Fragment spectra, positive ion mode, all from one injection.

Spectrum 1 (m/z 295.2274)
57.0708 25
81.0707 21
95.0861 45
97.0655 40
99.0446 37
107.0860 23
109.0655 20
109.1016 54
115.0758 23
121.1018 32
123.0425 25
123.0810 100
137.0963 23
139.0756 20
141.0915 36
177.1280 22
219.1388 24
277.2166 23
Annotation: Ion formula C18H31O3+; adduct and structure open. Elutes at 15.2 min.
Peaks:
277.2166 C18H29O2+ (H2O lost)
177.1280 C12H17O+ (C6H14O2 lost)
141.0915 C8H13O2+ (C10H18O lost)
139.0756 C8H11O2+ (C10H20O lost)
137.0963 C9H13O+ (C9H18O2 lost)
121.1018 C9H13+ (C9H18O3 lost)
115.0758 C6H11O2+ (C12H20O lost)
109.1016 C8H13+ (C10H18O3 lost)
109.0655 C7H9O+ (C11H22O2 lost)
107.0860 C8H11+ (C10H20O3 lost)
99.0446 C5H7O2+ (C13H24O lost)
97.0655 C6H9O+ (C12H22O2 lost)
95.0861 C7H11+
81.0707 C6H9+
57.0708 C4H9+

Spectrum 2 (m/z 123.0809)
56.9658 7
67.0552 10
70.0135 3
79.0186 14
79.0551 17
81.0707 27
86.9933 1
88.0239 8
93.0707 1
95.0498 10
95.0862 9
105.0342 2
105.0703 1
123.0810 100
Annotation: Ion C8H11O+, likely [M+H]+ of C8H10O; structure open. Elutes at 15.3 min.
Peaks:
95.0862 C7H11+ (CO lost)
95.0498 C6H7O+ (C2H4 lost)
81.0707 C6H9+ (C2H2O lost)
79.0551 C6H7+ (C2H4O lost)
79.0186 C5H3O+ (C3H8 lost)
67.0552 C5H7+ (C3H4O lost)
Possible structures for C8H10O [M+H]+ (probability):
7% 4-Ethylphenol, CCc1ccc(O)cc1
7% 1-Phenylethanol, CC(O)c1ccccc1
4% 2-Ethylphenol, CCc1ccccc1O
3% 2-Methylbenzyl alcohol, Cc1ccccc1CO
79% not listed

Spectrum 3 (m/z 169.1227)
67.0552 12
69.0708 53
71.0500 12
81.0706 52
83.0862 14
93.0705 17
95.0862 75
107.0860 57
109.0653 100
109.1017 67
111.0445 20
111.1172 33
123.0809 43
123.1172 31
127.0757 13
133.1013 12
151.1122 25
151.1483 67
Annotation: Ion C10H17O2+, likely [M+H]+ of C10H16O2; structure open. Elutes at 15.2 min.
Peaks:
151.1122 C10H15O+ (H2O lost)
133.1013 C10H13+ (2 H2O lost)
127.0757 C7H11O2+ (C3H6 lost)
123.1172 C9H15+ (CH2O2 lost)
111.1172 C8H15+ (C2H2O2 lost)
111.0445 C6H7O2+ (C4H10 lost)
109.1017 C8H13+ (C2H4O2 lost)
109.0653 C7H9O+ (C3H8O lost)
107.0860 C8H11+ (C2H6O2 lost)
95.0862 C7H11+ (C3H6O2 lost)
93.0705 C7H9+ (C3H8O2 lost)
83.0862 C6H11+ (C4H6O2 lost)
81.0706 C6H9+ (C4H8O2 lost)
71.0500 C4H7O+ (C6H10O lost)
69.0708 C5H9+ (C5H8O2 lost)
67.0552 C5H7+ (C5H10O2 lost)
Possible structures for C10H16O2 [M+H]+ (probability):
4% Chrysanthemic acid, CC(C)=CC1C(C(=O)O)C1(C)C
4% Geranic acid, CC(C)=CCCC(C)=CC(=O)O
4% jasmolactone, CC=CCCC1CCCC(=O)O1
88% not listed

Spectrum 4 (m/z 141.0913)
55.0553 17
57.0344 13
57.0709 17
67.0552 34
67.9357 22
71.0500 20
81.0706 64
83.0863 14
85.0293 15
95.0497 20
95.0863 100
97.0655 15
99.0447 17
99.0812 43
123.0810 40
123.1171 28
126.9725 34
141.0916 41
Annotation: Ion formula C8H13O2+; adduct and structure open. Elutes at 15.3 min.
Peaks:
141.0916 precursor
99.0812 C6H11O+ (C2H2O lost)
99.0447 C5H7O2+ (C3H6 lost)
97.0655 C6H9O+ (C2H4O lost)
95.0863 C7H11+ (CH2O2 lost)
95.0497 C6H7O+ (C2H6O lost)
85.0293 C4H5O2+ (C4H8 lost)
83.0863 C6H11+ (C2H2O2 lost)
81.0706 C6H9+ (C2H4O2 lost)
71.0500 C4H7O+ (C4H6O lost)
67.0552 C5H7+ (C3H6O2 lost)
57.0709 C4H9+ (C4H4O2 lost)
57.0344 C3H5O+ (C5H8O lost)
55.0553 C4H7+ (C4H6O2 lost)

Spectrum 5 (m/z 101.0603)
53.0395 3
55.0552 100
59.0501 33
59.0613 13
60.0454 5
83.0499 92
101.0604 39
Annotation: Ion formula C5H9O2+; adduct and structure open. Class: Lactones. May be an in-source fragment. Elutes at 15.3 min.
Peaks:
101.0604 precursor
83.0499 C5H7O+ (H2O lost)
59.0501 C3H7O+ (C2H2O lost)
55.0552 C4H7+ (CH2O2 lost)

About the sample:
Source given for the study: C57BL/6
MS platform: Q-Exactive
Study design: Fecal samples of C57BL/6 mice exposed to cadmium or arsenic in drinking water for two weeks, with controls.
Method: nanoLC Q-Exactive positive DDA
Study: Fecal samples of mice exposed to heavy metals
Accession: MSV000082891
